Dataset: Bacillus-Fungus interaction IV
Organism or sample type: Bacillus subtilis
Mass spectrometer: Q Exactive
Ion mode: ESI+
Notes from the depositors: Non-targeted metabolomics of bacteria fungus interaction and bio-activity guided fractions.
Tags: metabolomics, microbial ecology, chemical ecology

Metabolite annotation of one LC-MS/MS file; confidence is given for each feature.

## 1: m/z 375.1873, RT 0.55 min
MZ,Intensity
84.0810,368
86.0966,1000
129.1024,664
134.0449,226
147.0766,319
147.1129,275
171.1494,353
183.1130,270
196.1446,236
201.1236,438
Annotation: Likely formula C15H26N4O7 ([M+H]+, ion C15H27N4O7+).
Assigned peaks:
201.1236 C9H17N2O3+
196.1446 C10H18N3O+
183.1130 C9H15N2O2+
171.1494 C9H19N2O+
147.1129 C6H15N2O2+
147.0766 C5H11N2O3+
134.0449 C4H8NO4+
129.1024 C6H13N2O+
86.0966 C5H12N+
84.0810 C5H10N+

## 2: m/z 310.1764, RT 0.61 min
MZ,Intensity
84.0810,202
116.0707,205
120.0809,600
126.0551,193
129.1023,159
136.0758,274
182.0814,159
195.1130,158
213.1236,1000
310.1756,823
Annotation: Tentative composition C15H24N3O4+.
Assigned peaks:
310.1756 C15H24N3O4+ precursor
213.1236 C10H17N2O3+
195.1130 C10H15N2O2+
182.0814 C9H12NO3+
136.0758 C8H10NO+
129.1023 C6H13N2O+
126.0551 C6H8NO2+
120.0809 C8H10N+
116.0707 C5H10NO2+
84.0810 C5H10N+

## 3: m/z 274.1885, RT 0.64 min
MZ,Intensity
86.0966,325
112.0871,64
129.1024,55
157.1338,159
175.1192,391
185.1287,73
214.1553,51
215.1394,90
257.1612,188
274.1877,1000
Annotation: Likely formula C11H23N5O3 ([M+H]+, ion C11H24N5O3+). Likely class: Carboxylic acids and derivatives.
Assigned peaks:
274.1877 C11H24N5O3+ precursor
257.1612 C11H21N4O3+
215.1394 C10H19N2O3+
214.1553 C10H20N3O2+
185.1287 C9H17N2O2+
175.1192 C6H15N4O2+
157.1338 C8H17N2O+
129.1024 C6H13N2O+
112.0871 C5H10N3+
86.0966 C5H12N+

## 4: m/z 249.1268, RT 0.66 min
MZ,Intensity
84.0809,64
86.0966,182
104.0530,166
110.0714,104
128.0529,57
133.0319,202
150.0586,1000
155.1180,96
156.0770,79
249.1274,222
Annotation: Likely formula C10H20N2O3S ([M+H]+, ion C10H21N2O3S+). Likely class: Carboxylic acids and derivatives.
Assigned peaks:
249.1274 C10H21N2O3S+ precursor
155.1180 C8H15N2O+
150.0586 C5H12NO2S+
133.0319 C5H9O2S+
128.0529 C6H10NS+
104.0530 C4H10NS+
86.0966 C5H12N+
84.0809 C5H10N+

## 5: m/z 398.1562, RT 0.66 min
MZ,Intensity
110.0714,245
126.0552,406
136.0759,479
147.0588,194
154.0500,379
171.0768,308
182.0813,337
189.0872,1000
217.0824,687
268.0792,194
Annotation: Likely formula C17H23N3O8 ([M+H]+, ion C17H24N3O8+).
Assigned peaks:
217.0824 C8H13N2O5+
189.0872 C7H13N2O4+
182.0813 C9H12NO3+
171.0768 C7H11N2O3+
154.0500 C7H8NO3+
136.0759 C8H10NO+
126.0552 C6H8NO2+
110.0714 C5H8N3+
Structure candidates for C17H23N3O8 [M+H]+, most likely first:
Ser-Glu-Tyr, NC(CO)C(=O)NC(CCC(=O)O)C(=O)NC(Cc1ccc(O)cc1)C(=O)O (0.49)
not listed (0.51)
